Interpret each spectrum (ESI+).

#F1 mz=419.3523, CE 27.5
strong (>30%): 153.0548 [C8H9O3+]
medium (5-30%): 125.0599 [C7H9O2+] 419.3519 [C27H47O3+ (precursor)]
weak (<5%): 99.0445 [C5H7O2+] 141.0550 [C7H9O3+]
Call: Likely formula C27H46O3 ([M+H]+, ion C27H47O3+). (p = 0.91).
Structure candidates for C27H46O3 [M+H]+, most likely first: CCCCCCCCCCCCCCCCCCCCC1=CC(=O)C=C(OC)C1=O (in silico), p=8% | COc1c(O)cc(O)cc1CCC(C)CCCC(C)CCCC(C)CCC=C(C)C, p=4% | something else, p=88%

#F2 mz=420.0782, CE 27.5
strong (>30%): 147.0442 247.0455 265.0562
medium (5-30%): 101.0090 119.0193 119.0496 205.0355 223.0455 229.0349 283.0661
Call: No annotation.

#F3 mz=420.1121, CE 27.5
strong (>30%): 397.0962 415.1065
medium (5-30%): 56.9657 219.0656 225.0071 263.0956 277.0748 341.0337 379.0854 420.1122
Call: Not annotated.

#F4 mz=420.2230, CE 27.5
strong (>30%): 81.0706 [C6H9+]
medium (5-30%): 79.0549 [C6H7+] 85.0293 [C4H5O2+] 95.0860 [C7H11+] 97.0288 [C5H5O2+] 105.0187 [C3H5O4+] 105.0703 [C8H9+] 127.0393 [C6H7O3+] 137.1326 [C10H17+] 145.0495 [C6H9O4+]
Call: Likely formula C19H30O9 ([M+NH4]+, ion C19H34NO9+). (p = 0.95).
Structure candidates for C19H30O9 [M+NH4]+, most likely first: CC(C)=CCCC(C)=CCOC1OC(COC(=O)CC(=O)O)C(O)C(O)C1O, p=19% | C=CC(C)(CCC=C(C)C)OC1OC(COC(=O)CC(=O)O)C(O)C(O)C1O, p=16% | something else, p=65%

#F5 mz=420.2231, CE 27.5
strong (>30%): 81.0706 [C6H9+]
medium (5-30%): 79.0550 [C6H7+] 95.0861 [C7H11+] 137.1328 [C10H17+]
Call: Likely formula C19H30O9 ([M+NH4]+, ion C19H34NO9+). (p = 0.98).
Structure candidates for C19H30O9 [M+NH4]+, most likely first: C=CC(C)(CCC=C(C)C)OC1OC(COC(=O)CC(=O)O)C(O)C(O)C1O, p=44% | CC(C)=CCCC(C)=CCOC1OC(COC(=O)CC(=O)O)C(O)C(O)C1O, p=33% | something else, p=23%

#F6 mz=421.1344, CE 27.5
strong (>30%): 127.0393 [C6H7O3+]
medium (5-30%): 147.0441
Call: Level 2: C17H24O12 | [M+H]+ | Cc1occc(=O)c1OC1OC(COC2OCC(O)(CO)C2O)C(O)C(O)C1O Regioisomers cannot be ruled out by MS2.

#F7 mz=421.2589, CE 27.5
strong (>30%): 67.0551 [C5H7+] 79.0549 [C6H7+] 81.0706 [C6H9+] 91.0549 [C7H7+] 93.0705 [C7H9+] 95.0497 [C6H7O+] 109.1017 [C8H13+] 329.2113 [C21H29O3+ (loss of C3H8O3)] 403.2482 [C24H35O5+ (loss of H2O)] 421.2586 [C24H37O6+ (precursor)]
Call: The ion is C24H37O6+. (p = 0.99).

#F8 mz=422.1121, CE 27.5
strong (>30%): 171.0112 [C7H7O3S+]
medium (5-30%): 85.0291 [C4H5O2+] 143.0163 [C6H7O2S+] 260.0591 [C10H14NO5S+]
Call: Likely formula C16H23NO10S ([M+H]+, ion C16H24NO10S+). (p = 0.97).

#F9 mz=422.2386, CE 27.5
strong (>30%): 67.0551 [C5H7+] 81.0706 [C6H9+] 91.0549 [C7H7+] 105.0704 [C8H9+] 147.1170 [C11H15+] 165.1277 [C11H17O+] 193.1226 [C12H17O2+] 197.1537 [C12H21O2+] 225.1486 [C13H21O3+] 243.1594 [C13H23O4+]
Call: Likely formula C19H32O9 ([M+NH4]+, ion C19H36NO9+). (p = 0.94).

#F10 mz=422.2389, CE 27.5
strong (>30%): 67.0551 [C5H7+] 81.0706 [C6H9+] 91.0549 [C7H7+] 105.0704 [C8H9+] 119.0859 [C9H11+] 147.1170 [C11H15+] 165.1276 [C11H17O+] 197.1538 [C12H21O2+] 243.1595 [C13H23O4+]
medium (5-30%): 85.0292 [C4H5O2+]
Call: Likely formula C19H32O9 ([M+NH4]+, ion C19H36NO9+). (p = 0.95).

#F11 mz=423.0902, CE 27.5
strong (>30%): 379.1001 [C16H20NaO9+ (loss of CO2)] 423.0902 [C17H20NaO11+ (precursor)]
medium (5-30%): 175.0364 [C8H8NaO3+] 271.0429 [C9H12NaO8+] 337.0905 [C14H18NaO8+ (loss of C3H2O3)]
weak (<5%): 167.0698 [C9H11O3+] 227.0527 [C8H12NaO6+]
Call: Likely formula C17H20O11 ([M+Na]+, ion C17H20NaO11+). Likely class: Organooxygen compounds. (p = 0.95).
Structure candidates for C17H20O11 [M+Na]+, most likely first: COC(=O)c1ccccc1OC1OC(COC(=O)CC(=O)O)C(O)C(O)C1O (in silico), p=21% | something else, p=79%

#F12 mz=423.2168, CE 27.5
strong (>30%): 215.0704 [C13H11O3+] 349.1437 [C22H21O4+ (loss of C4H10O)]
medium (5-30%): 119.0859 [C9H11+] 131.0857 [C10H11+] 161.0599 [C10H9O2+] 169.0649 [C12H9O+] 197.0599 [C13H9O2+] 233.0809 [C13H13O4+] 405.2062 [C26H29O4+ (loss of H2O)] 423.2181 [C26H31O5+ (precursor)]
Call: The ion is C26H31O5+. (p = 1.00).

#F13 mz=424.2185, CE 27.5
strong (>30%): 71.0864 [C5H11+] 99.0810 [C6H11O+] 159.1382 [C9H19O2+]
medium (5-30%): 69.0344 [C4H5O+] 85.0292 [C4H5O2+] 87.0084 [C3H3O3+] 97.0290 [C5H5O2+] 123.1174 [C9H15+] 127.0393 [C6H7O3+] 141.1276 [C9H17O+]
Call: Likely formula C18H30O10 ([M+NH4]+, ion C18H34NO10+). Likely class: Fatty Acyls. (p = 0.99).

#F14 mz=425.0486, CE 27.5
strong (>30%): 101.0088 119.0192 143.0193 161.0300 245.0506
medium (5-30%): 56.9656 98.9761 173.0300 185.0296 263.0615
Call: Not annotated.

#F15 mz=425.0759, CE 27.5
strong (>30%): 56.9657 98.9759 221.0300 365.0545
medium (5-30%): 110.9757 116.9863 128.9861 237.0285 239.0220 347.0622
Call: Unknown.

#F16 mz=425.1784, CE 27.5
strong (>30%): 425.1784 [C19H30NaO9+ (precursor)]
medium (5-30%): 81.0706 [C6H9+] 245.0642 [C8H14NaO7+] 289.0535 [C9H14NaO9+] 381.1893 [C18H30NaO7+ (loss of CO2)]
weak (<5%): 67.0549 [C5H7+] 95.0861 [C7H11+] 119.0196 149.0235 [C8H5O3+] 287.0377 [C9H12NaO9+]
Call: Likely formula C19H30O9 ([M+Na]+, ion C19H30NaO9+). (p = 0.97).
Structure candidates for C19H30O9 [M+Na]+, most likely first: C=CC(C)(CCC=C(C)C)OC1OC(COC(=O)CC(=O)O)C(O)C(O)C1O, p=25% | CC(C)=CCCC(C)=CCOC1OC(COC(=O)CC(=O)O)C(O)C(O)C1O, p=10% | something else, p=65%

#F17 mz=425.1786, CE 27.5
strong (>30%): 425.1782 [C19H30NaO9+ (precursor)]
medium (5-30%): 81.0706 [C6H9+] 245.0640 [C8H14NaO7+] 289.0532 [C9H14NaO9+] 381.1886 [C18H30NaO7+ (loss of CO2)]
weak (<5%): 67.0550 [C5H7+] 79.0550 [C6H7+] 95.0860 [C7H11+] 119.0191 287.0363
Call: Likely formula C19H30O9 ([M+Na]+, ion C19H30NaO9+). (p = 0.98).
Structure candidates for C19H30O9 [M+Na]+, most likely first: C=CC(C)(CCC=C(C)C)OC1OC(COC(=O)CC(=O)O)C(O)C(O)C1O, p=25% | CC(C)=CCCC(C)=CCOC1OC(COC(=O)CC(=O)O)C(O)C(O)C1O, p=10% | something else, p=65%

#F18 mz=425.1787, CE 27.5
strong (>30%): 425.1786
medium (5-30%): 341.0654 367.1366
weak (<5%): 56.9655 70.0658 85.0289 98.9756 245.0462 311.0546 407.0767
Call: Unassigned.

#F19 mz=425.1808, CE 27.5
strong (>30%): 83.0497 [C5H7O+] 135.0805 [C9H11O+] 199.1120 [C14H15O+] 203.1066 [C13H15O2+] 215.1069 [C14H15O2+] 227.1066 [C15H15O2+] 233.1172 [C14H17O3+] 245.1174 [C15H17O3+] 425.1766 [C21H29O9+ (precursor)]
medium (5-30%): 187.1124 [C13H15O+]
Call: Likely formula C21H28O9 ([M+H]+, ion C21H29O9+). Likely class: Prenol lipids. (p = 0.98).
Structure candidates for C21H28O9 [M+H]+, most likely first: CC(C=CC1(O)C(C)=CC(=O)CC1(C)COC(=O)CC(C)(O)CC(=O)O)=CC(=O)O, p=43% | CC(C=CC1(O)C(C)=CC(=O)CC1(C)CO)=CC(=O)OC(C)(CC(=O)O)CC(=O)O, p=10% | something else, p=47%

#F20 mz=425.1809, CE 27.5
strong (>30%): 69.0344 [C4H5O+] 79.0550 [C6H7+] 81.0342 [C5H5O+] 85.0291 [C4H5O2+] 93.0705 [C7H9+] 99.0810 [C6H11O+] 109.0288 [C6H5O2+] 127.0392 [C6H7O3+] 135.1170 [C10H15+]
medium (5-30%): 71.0863 [C5H11+]
Call: The ion is C21H29O9+. (p = 0.98).

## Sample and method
Species named by the depositors: Rhynchosia volubilis
Mass spectrometer: Q Exactive
Project: Reference metabolome of Rhynchosia volubilis, several tissues, redundant spectra removed
